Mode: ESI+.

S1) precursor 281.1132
281.1143,100.0 = precursor
264.1241,4.3
263.1404,6.0
263.1280,5.1
263.1040,15.7
263.0912,7.5
249.1235,17.0
249.0871,7.9 = C12H13N2O4+ loss of CH4O
245.1178,4.6
237.1239,3.6 = C12H17N2O3+ loss of CO2
235.1332,3.6
235.0965,10.8
231.0771,7.0 = C12H11N2O3+ loss of CH6O2
221.1292,5.9
221.1176,3.8
221.0928,22.5 = C11H13N2O3+ loss of C2H4O2
221.0813,9.3 = C12H13O4+ loss of CH4N2O
219.1019,3.6
217.1228,5.2
217.0863,9.8
207.1018,5.8 = C12H15O3+ loss of CH2N2O2
207.0766,83.7 = C10H11N2O3+ loss of C3H6O2
203.1069,4.5
203.0824,4.3 = C11H11N2O2+ loss of C2H6O3
203.0708,6.8 = C12H11O3+ loss of CH6N2O2
193.0865,6.9 = C11H13O3+ loss of C2H4N2O2
191.1073,4.9 = C12H15O2+ loss of CH2N2O3
189.0910,8.1 = C12H13O2+ loss of CH4N2O3
189.0553,4.4 = C11H9O3+ loss of C2H8N2O2
180.1025,3.5 = C10H14NO2+ loss of C3H3NO3
175.0754,9.1 = C11H11O2+ loss of C2H6N2O3
173.0965,4.4 = C12H13O+ loss of CH4N2O4
163.0758,3.5 = C10H11O2+ loss of C3H6N2O3
161.0602,3.9 = C10H9O2+ loss of C3H8N2O3
147.0809,4.6 = C10H11O+ loss of C3H6N2O4
131.0859,3.6 = C10H11+ loss of C3H6N2O5
Assignment: C13H17N2O5+; most likely C13H16N2O5 as [M+H]+. No structure assigned. Observed at 10.1 min.

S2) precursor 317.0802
317.0818,13.2 = precursor
285.0539,16.6 = C11H13N2O5S+ loss of CH4O
257.0591,52.3 = C10H13N2O4S+ loss of C2H4O2
243.1015,2.0
229.0639,2.3
228.0324,26.8 = C9H10NO4S+ loss of C3H7NO2
225.0325,3.6
200.0376,100.0 = C8H10NO3S+ loss of C4H7NO3
197.0378,2.8
172.0426,32.7 = C7H10NO2S+ loss of C5H7NO4
142.0499,2.1
140.0165,33.0 = C6H6NOS+ loss of C6H11NO5
112.0214,5.4 = C5H6NS+
Assignment: C12H17N2O6S+; most likely C12H16N2O6S as [M+H]+. No structure assigned. Observed at 11.6 min.
Possible structures for C12H16N2O6S [M+H]+ (probability): COC(=O)CNC(=O)C1CSC2(C(=O)OC)CCC(=O)N12 (in silico) (11%); something else (89%)

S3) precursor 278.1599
261.1322,9.8
260.1638,10.7
260.1266,16.6
260.0904,16.9
260.0550,7.0
250.1065,7.4
246.1120,12.4
246.0750,13.5
243.1229,29.6 = C12H19O5+ loss of H2O + NH3
236.1722,8.5
232.1327,6.5
232.0963,12.8
225.1118,7.5 = C12H17O4+ loss of 2 H2O + NH3
218.1172,9.7
218.0804,14.5
218.0447,6.0
215.0910,11.4 = C10H15O5+ loss of C2H9NO
211.0957,7.1 = C11H15O4+ loss of CH9NO2
204.1017,8.6
200.0701,5.1
197.1174,78.5 = C11H17O3+ loss of CH7NO3
193.0860,5.2 = C11H13O3+ loss of CH11NO3
190.0861,4.9 = C11H12NO2+ loss of CH12O4
183.1014,18.5 = C10H15O3+ loss of C2H9NO3
175.0750,11.3 = C11H11O2+ loss of CH13NO4
169.0862,47.8 = C9H13O3+ loss of C3H11NO3
165.0909,6.5 = C10H13O2+ loss of C2H11NO4
155.1067,28.4 = C9H15O2+ loss of C3H9NO4
141.0908,5.4 = C8H13O2+ loss of C4H11NO4
123.0805,56.7 = C8H11O+ loss of C4H13NO5
119.0854,7.3 = C9H11+ loss of C3H13NO6
117.0546,100.0 = C5H9O3+ loss of C7H15NO3
109.0647,9.3 = C7H9O+ loss of C5H15NO5
107.0856,5.3 = C8H11+ loss of C4H13NO6
95.0853,6.3 = C7H11+ loss of C5H13NO6
85.0283,9.8 = C4H5O2+ loss of C8H19NO4
Assignment: C12H24NO6+; most likely C12H20O6 as [M+NH4]+. No structure assigned. Observed at 10.8 min.

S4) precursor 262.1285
244.1689,2.3
244.0968,4.0
234.1122,3.3
230.0450,2.2
227.1273,2.1
227.0916,54.0 = C11H15O5+ loss of H2O + NH3
217.0970,2.6
213.0759,16.6 = C10H13O5+ loss of CH7NO
202.0862,6.5
199.0961,2.8
195.0653,4.1 = C10H11O4+ loss of CH9NO2
188.1068,2.2
188.0739,9.9
185.0811,2.2
169.0861,5.9 = C9H13O3+ loss of C2H7NO3
167.0704,100.0 = C9H11O3+ loss of C2H9NO3
153.0547,40.0 = C8H9O3+ loss of C3H11NO3
139.0755,2.9
107.0493,4.3 = C7H7O+ loss of C4H13NO5
Assignment: C11H20NO6+; most likely C11H16O6 as [M+NH4]+. No structure assigned. Observed at 10.4 min.

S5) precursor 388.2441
388.2479,15.3 = precursor
371.1335,4.2
371.0971,2.1
370.1830,2.0
353.1597,3.2
353.1227,8.0
353.0876,2.1
335.1129,4.6
325.1274,2.6
321.0956,2.2
307.1180,3.1
293.1015,2.9
289.1078,2.8
275.1607,13.7 = C12H23N2O5+ loss of C6H11NO
232.1099,2.1
213.1598,17.9 = C11H21N2O2+ loss of C7H13NO4
203.1072,2.9
185.1650,41.7 = C10H21N2O+
176.0918,100.0 = C7H14NO4+
172.1074,4.5 = C7H14N3O2+
172.0972,3.4
159.0652,4.6 = C7H11O4+
158.0814,5.7 = C7H12NO3+
144.0656,23.3 = C6H10NO3+
116.0706,12.4 = C5H10NO2+
86.0964,38.7 = C5H12N+
84.0445,6.0 = C4H6NO+
72.0809,10.8 = C4H10N+
Assignment: C18H34N3O6+; most likely C18H33N3O6 as [M+H]+. No structure assigned. Observed at 10.8 min.

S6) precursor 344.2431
344.2429,100.0 = precursor
327.1076,2.6
312.1082,2.0
309.1339,2.1
309.0973,2.1
304.1682,2.4
216.9745,3.5
184.1699,3.6 = C11H22NO+ loss of C7H12O4
128.1068,5.0 = C7H14NO+
123.1169,15.1 = C9H15+
119.0340,2.2
102.0914,79.2 = C5H12NO+
101.0234,2.4
84.0808,2.8
81.0699,2.6
62.0602,3.0
Assignment: C18H34NO5+; most likely C18H33NO5 as [M+H]+. No structure assigned. Observed at 11.6 min.
Possible structures for C18H33NO5 [M+H]+ (probability): CCCOC(=O)CCC(=O)OC1CC(C)(C)N(CCO)C(C)(C)C1 (in silico) (7%); CC(C)OC(=O)CCC(=O)OC1CC(C)(C)N(CCO)C(C)(C)C1 (in silico) (4%); something else (89%)

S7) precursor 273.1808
273.1812,33.2 = precursor
255.1230,3.1
241.1548,34.5 = C12H21N2O3+ loss of CH4O
237.1121,3.0
227.1278,8.2 = C12H19O4+ loss of CH6N2
227.1068,2.5
224.1281,11.4 = C12H18NO3+ loss of CH7NO
213.0909,2.6
209.1173,3.1
206.1177,5.0 = C12H16NO2+ loss of CH9NO2
195.0653,3.2
191.1067,2.7
185.1174,5.6 = C10H17O3+ loss of C3H8N2O
181.1225,2.9
181.0862,2.8
169.0860,55.4 = C9H13O3+ loss of C4H12N2O
167.1068,13.6 = C10H15O2+ loss of C3H10N2O2
167.0704,2.6
161.0809,2.7
157.1222,4.7 = C9H17O2+ loss of C4H8N2O2
149.0963,2.5
143.0704,4.0
139.1119,14.6 = C9H15O+ loss of C4H10N2O3
131.1180,5.1 = C6H15N2O+ loss of C7H10O3
129.0544,4.6 = C6H9O3+ loss of C7H16N2O
127.0754,20.1 = C7H11O2+ loss of C6H14N2O2
123.1170,4.0 = C9H15+ loss of C4H10N2O4
123.0804,7.0 = C8H11O+ loss of C5H14N2O3
121.1012,8.4 = C9H13+ loss of C4H12N2O4
115.0754,5.5 = C6H11O2+ loss of C7H14N2O2
114.0914,100.0 = C6H12NO+ loss of C7H13NO3
111.0441,19.1 = C6H7O2+ loss of C7H18N2O2
109.0648,16.6 = C7H9O+ loss of C6H16N2O3
101.0598,13.4 = C5H9O2+ loss of C8H16N2O2
96.0808,4.7 = C6H10N+ loss of C7H15NO4
81.0699,2.7
Assignment: C13H25N2O4+; most likely C13H24N2O4 as [M+H]+. No structure assigned. Observed at 10.6 min.

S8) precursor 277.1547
277.1549,31.7 = precursor
260.1284,2.1
243.1016,4.2
235.1694,2.8
231.1015,2.3
130.0863,100.0 = C6H12NO2+ loss of C9H9NO
120.0808,32.9 = C8H10N+ loss of C7H11NO3
70.0652,8.2 = C4H8N+
Assignment: Ion formula C15H21N2O3+; adduct and structure open. Class: Carboxylic acids and derivatives. Observed at 10.8 min.

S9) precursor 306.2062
306.2065,100.0 = precursor
288.1956,0.8
288.1595,1.0
288.1228,3.1
288.0860,1.3
278.1383,1.2
278.1019,1.1
274.1434,1.3
274.1068,3.2
274.0700,1.3
271.1168,1.2
268.1910,0.9
264.1223,1.1
262.1626,0.9
260.1261,1.7
250.1432,1.2
246.1126,11.5
246.0757,1.0
232.1327,0.9
232.0964,1.7
218.1167,0.8
218.0808,0.8
217.0737,1.1
206.1178,37.3 = C12H16NO2+ loss of C6H12O
204.1017,1.5 = C12H14NO2+ loss of C6H14O
186.0909,1.4
184.1695,0.9
166.0865,11.1 = C9H12NO2+ loss of C9H16O
163.0752,1.5 = C10H11O2+ loss of C8H17NO
149.0599,21.6 = C9H9O2+ loss of C9H19NO
131.0492,2.1 = C9H7O+ loss of C9H21NO2
123.1168,1.6 = C9H15+ loss of C9H13NO3
121.0649,5.7 = C8H9O+ loss of C10H19NO2
105.0337,1.5 = C7H5O+
103.0542,0.8
85.0649,1.7 = C5H9O+
Assignment: C18H28NO3+; most likely C18H27NO3 as [M+H]+. No structure assigned. Observed at 11.2 min.
Possible structures for C18H27NO3 [M+H]+ (probability): CC1(C)CC(O)CC(C)(C)N1CCOC(=O)c1ccccc1 (in silico) (13%); something else (87%)

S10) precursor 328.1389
328.1376,100.0 = precursor
311.1494,17.5
311.1125,25.8 = C15H19O7+ loss of NH3
310.2015,14.3
310.1653,13.1
310.1281,60.9 = C15H20NO6+ loss of H2O
310.0934,11.4
304.1700,10.5
296.1134,46.5 = C14H18NO6+ loss of CH4O
293.1389,16.6
293.1014,31.5 = C15H17O6+ loss of H2O + NH3
292.1177,14.1 = C15H18NO5+ loss of 2 H2O
282.1340,19.2 = C14H20NO5+ loss of CH2O2
278.1019,26.2 = C14H16NO5+ loss of CH6O2
278.0665,11.4
275.1288,14.2
275.0922,9.8 = C15H15O5+ loss of 2 H2O + NH3
268.1185,20.1 = C13H18NO5+ loss of C2H4O2
265.1079,17.3 = C14H17O5+ loss of CH5NO2
264.1227,11.1 = C14H18NO4+ loss of CH2O2 + H2O
254.1028,15.4 = C12H16NO5+ loss of C3H6O2
250.1077,23.1 = C13H16NO4+ loss of C2H6O3
247.0967,16.5 = C14H15O4+ loss of CH7NO3
236.0920,15.9 = C12H14NO4+ loss of C3H8O3
233.0801,10.8 = C13H13O4+ loss of C2H9NO3
232.0964,11.5 = C13H14NO3+ loss of C2H8O4
222.1130,15.9 = C12H16NO3+ loss of C3H6O4
221.1175,10.8 = C13H17O3+ loss of C2H5NO4
207.1016,10.5 = C12H15O3+ loss of C3H7NO4
205.0860,12.7 = C12H13O3+ loss of C3H9NO4
204.1015,11.8 = C12H14NO2+ loss of C3H8O5
189.0908,10.7 = C12H13O2+ loss of C3H9NO5
165.0911,9.8 = C10H13O2+ loss of C5H9NO5
117.0546,14.1 = C5H9O3+
98.9842,24.8
70.0653,13.1 = C4H8N+
Assignment: C15H22NO7+; most likely C15H21NO7 as [M+H]+. No structure assigned. Observed at 10.8 min.

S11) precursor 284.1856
284.1856,84.2 = precursor
267.1215,2.6
266.1752,100.0 = C15H24NO3+ loss of H2O
266.1407,3.7
266.1016,4.9
252.1231,2.6
252.0868,3.9
252.0507,2.1
248.1643,9.9 = C15H22NO2+ loss of 2 H2O
238.1066,3.2
234.1489,4.4 = C14H20NO2+ loss of CH6O2
224.1645,5.8 = C13H22NO2+ loss of C2H4O2
224.0912,4.9
216.1388,3.1
210.1489,2.1
208.1336,2.7
206.0808,3.1
192.1386,3.5
178.0862,2.2
174.1279,3.9
156.1022,2.9
155.0942,3.2
138.0915,4.9 = C8H12NO+ loss of C7H14O3
111.0805,4.9 = C7H11O+ loss of C8H15NO3
110.0962,2.6
93.0700,2.2
Assignment: Ion formula C15H26NO4+; adduct and structure open. Observed at 10.8 min.

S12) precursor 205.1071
187.1112,2.7
187.0967,13.1 = C9H15O4+ loss of H2O
187.0758,2.4
177.0911,3.9
177.0704,2.1
177.0551,2.1
173.0810,44.6 = C8H13O4+ loss of CH4O
170.1176,2.0
163.0752,2.5
159.1169,3.7
159.0804,4.3
159.0653,7.7 = C7H11O4+ loss of C2H6O
155.0703,20.8 = C8H11O3+ loss of CH6O2
149.1324,2.2
149.0234,13.1
145.1012,5.0
145.0648,3.9
141.0547,7.0 = C7H9O3+ loss of C2H8O2
131.0858,2.9
127.0754,50.4 = C7H11O2+ loss of C2H6O3
123.0441,39.0 = C7H7O2+ loss of C2H10O3
113.0598,4.7 = C6H9O2+ loss of C3H8O3
109.0648,2.0
105.0336,4.4 = C7H5O+ loss of C2H12O4
95.0492,7.3 = C6H7O+ loss of C3H10O4
87.0441,100.0 = C4H7O2+ loss of C5H10O3
85.0649,15.5 = C5H9O+ loss of C4H8O4
79.0543,2.1
67.0543,3.0
Assignment: C9H17O5+; most likely C9H16O5 as [M+H]+. No structure assigned. Observed at 11.1 min.

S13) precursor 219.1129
219.1127,67.8 = precursor
202.0863,5.0 = C12H12NO2+ loss of NH3
201.1021,27.9 = C12H13N2O+ loss of H2O
201.0657,5.7
177.1023,55.6 = C10H13N2O+ loss of C2H2O
173.0961,4.5
160.0757,100.0 = C10H10NO+ loss of C2H5NO
159.1163,2.2
159.0917,82.8 = C10H11N2+ loss of C2H4O2
145.1011,2.9
132.0809,2.5 = C9H10N+ loss of C3H5NO2
131.0854,2.2
101.0598,4.3
Assignment: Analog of C5:0 Serotonin (CCCCC(=O)NCCc1c[nH]c2ccc(O)cc12); mass difference -42.0470, -C3H6. Likely C12H14N2O2, observed as [M+H]+. Treat the relationship as a lead only. Observed at 10.7 min.

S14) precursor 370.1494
370.1491,100.0 = precursor
353.1590,14.1
353.1220,32.8
352.2112,13.5
352.1760,21.2
352.1389,61.1 = C17H22NO7+ loss of H2O
352.1031,36.2
338.1228,53.7 = C16H20NO7+ loss of CH4O
338.0869,21.5
335.1484,22.8
335.1132,36.7 = C17H19O7+ loss of H2O + NH3
334.1301,20.7
324.1422,21.4
324.1070,23.7 = C15H18NO7+ loss of C2H6O
320.1131,29.8 = C16H18NO6+ loss of CH6O2
320.0773,15.2
317.1383,15.8
310.1281,25.7 = C15H20NO6+ loss of C2H4O2
307.1179,21.6 = C16H19O6+ loss of CH5NO2
306.1367,18.1
306.0990,17.3
296.1134,16.4 = C14H18NO6+ loss of C3H6O2
292.1174,44.2 = C15H18NO5+ loss of C2H6O3
289.1431,12.5
289.1068,12.9 = C16H17O5+ loss of CH7NO3
278.1005,23.0
275.0909,13.9 = C15H15O5+ loss of C2H9NO3
274.1070,12.6 = C15H16NO4+ loss of C2H8O4
260.0920,15.3 = C14H14NO4+ loss of C3H10O4
250.1078,13.9 = C13H16NO4+ loss of C4H8O4
232.0972,14.9 = C13H14NO3+ loss of C4H10O5
231.1015,18.6 = C14H15O3+ loss of C3H9NO5
222.0758,22.9 = C11H12NO4+ loss of C6H12O4
215.1070,12.0 = C14H15O2+ loss of C3H9NO6
203.1068,12.1 = C13H15O2+ loss of C4H9NO6
86.0965,12.6 = C5H12N+
Assignment: Ion formula C17H24NO8+; adduct and structure open. Observed at 11.4 min.

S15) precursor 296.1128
296.1127,100.0 = precursor
279.1206,2.1
278.1744,4.6
278.1375,9.0
278.1019,33.5 = C14H16NO5+ loss of H2O
278.0653,2.1
264.1592,2.9
264.1222,11.0
264.0868,34.4 = C13H14NO5+ loss of CH4O
264.0504,1.9
250.1440,3.5
250.1059,10.2
246.0758,13.3 = C13H12NO4+ loss of CH6O2
236.1283,3.0
236.0914,10.3 = C12H14NO4+ loss of C2H4O2
233.1172,2.2
232.1329,2.0
232.0963,10.5 = C13H14NO3+ loss of CH2O2 + H2O
222.1486,3.3
222.1124,2.4 = C12H16NO3+ loss of C2H2O3
222.0763,2.9 = C11H12NO4+ loss of C3H6O2
220.0960,1.9 = C12H14NO3+ loss of C2H4O3
218.1172,2.6 = C13H16NO2+ loss of CH2O4
218.0809,16.8 = C12H12NO3+ loss of C2H6O3
208.0964,2.4 = C11H14NO3+ loss of C3H4O3
204.1018,3.2 = C12H14NO2+ loss of C2H4O4
204.0653,3.3 = C11H10NO3+ loss of C3H8O3
200.0706,2.9 = C12H10NO2+ loss of C2H8O4
194.0809,2.0 = C10H12NO3+ loss of C4H6O3
190.0947,2.2
190.0861,9.2 = C11H12NO2+ loss of C3H6O4
190.0495,2.5 = C10H8NO3+ loss of C4H10O3
178.0865,1.9 = C10H12NO2+ loss of C4H6O4
176.1069,2.0 = C11H14NO+ loss of C3H4O5
176.0705,2.6 = C10H10NO2+ loss of C4H8O4
175.0753,1.9 = C11H11O2+ loss of C3H7NO4
Assignment: Ion formula C14H18NO6+; adduct and structure open. Observed at 11.6 min.

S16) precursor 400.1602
383.1340,100.0 = C18H23O9+ loss of NH3
382.1489,64.1 = C18H24NO8+ loss of H2O
382.1150,56.9
368.1328,26.2
368.0990,33.7
365.1580,30.0
365.1233,99.8 = C18H21O8+ loss of H2O + NH3
364.1419,34.8
364.1135,34.0
354.1194,26.0 = C16H20NO8+ loss of C2H6O
350.1240,43.6 = C17H20NO7+ loss of CH6O2
350.0876,28.9
347.1487,27.0
347.1131,52.0 = C18H19O7+ loss of 2 H2O + NH3
340.1029,21.9 = C15H18NO8+ loss of C3H8O
337.1283,43.8 = C17H21O7+ loss of CH5NO2
336.1447,22.9 = C17H22NO6+ loss of CH2O2 + H2O
336.1121,36.9
332.1127,22.3 = C17H18NO6+ loss of CH8O3
323.1129,29.5 = C16H19O7+ loss of C2H7NO2
322.1282,29.0 = C16H20NO6+ loss of C2H6O3
319.1189,56.4
308.1109,27.8
305.1005,29.0
287.1283,24.5 = C17H19O4+ loss of CH7NO5
287.0912,32.3 = C16H15O5+ loss of C2H11NO4
259.0963,27.5 = C15H15O4+ loss of C3H11NO5
247.0964,21.8 = C14H15O4+ loss of C4H11NO5
245.0804,24.6
231.1016,20.6 = C14H15O3+ loss of C4H11NO6
229.0855,21.1
218.7516,36.3
211.1437,21.2
136.0758,22.7
110.9391,27.0
105.9781,29.5
Assignment: Ion formula C18H26NO9+; adduct and structure open. Observed at 10.8 min.

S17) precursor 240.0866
240.0867,100.0 = precursor
223.1541,24.9
222.1116,3.7
222.0758,4.5 = C11H12NO4+ loss of H2O
208.0967,3.3
208.0605,46.3 = C10H10NO4+ loss of CH4O
194.0814,2.3
190.0504,2.4
180.1020,2.8
180.0656,8.5 = C9H10NO3+ loss of C2H4O2
166.0863,2.3
162.0551,2.7
147.1017,25.0
133.0861,2.7
120.0809,2.1
103.0754,98.9 = C5H11O2+ loss of C6H3NO3
89.0598,2.6
59.0494,43.2 = C3H7O+ loss of C8H7NO4
Assignment: Ion formula C11H14NO5+; adduct and structure open. Observed at 10.2 min.

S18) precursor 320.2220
320.2220,100.0 = precursor
302.2112,4.3 = C19H28NO2+ loss of H2O
302.1756,0.9
302.1376,3.6
302.1034,1.7
292.1181,1.2
288.1420,1.5
288.1231,1.4
288.0869,1.0
285.0973,1.0
278.2117,15.4 = C17H28NO2+ loss of C2H2O
274.1077,1.3
260.2011,11.7 = C17H26NO+ loss of C2H4O2
260.1281,1.1
260.0923,1.2
242.1905,3.6 = C17H24N+ loss of C2H6O3
242.0814,1.4
239.0916,0.9
225.0759,0.9
157.1013,0.9 = C12H13+ loss of C7H17NO3
152.1071,2.2 = C9H14NO+ loss of C10H16O2
150.0682,1.3
145.1014,1.4 = C11H13+ loss of C8H17NO3
138.0916,0.9 = C8H12NO+ loss of C11H18O2
136.1122,1.2 = C9H14N+ loss of C10H16O3
133.1013,1.2 = C10H13+ loss of C9H17NO3
119.0855,1.0 = C9H11+
110.0966,4.1 = C7H12N+
109.0648,1.1 = C7H9O+
107.0855,1.5 = C8H11+
102.0550,1.5 = C4H8NO2+
95.0855,1.2 = C7H11+
93.0699,1.6 = C7H9+
81.0699,1.0 = C6H9+
80.0558,0.9
80.0529,1.2
Assignment: Ion formula C19H30NO3+; adduct and structure open. Observed at 11.3 min.

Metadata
Listed for the study as a whole: Synechococcus, environmental samples
MS platform: Q Exactive HF
Preparation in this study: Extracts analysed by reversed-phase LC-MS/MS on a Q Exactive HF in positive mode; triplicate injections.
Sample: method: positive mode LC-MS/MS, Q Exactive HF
Dataset: DOM Interlab-LCMS 2021 - Lab24
MassIVE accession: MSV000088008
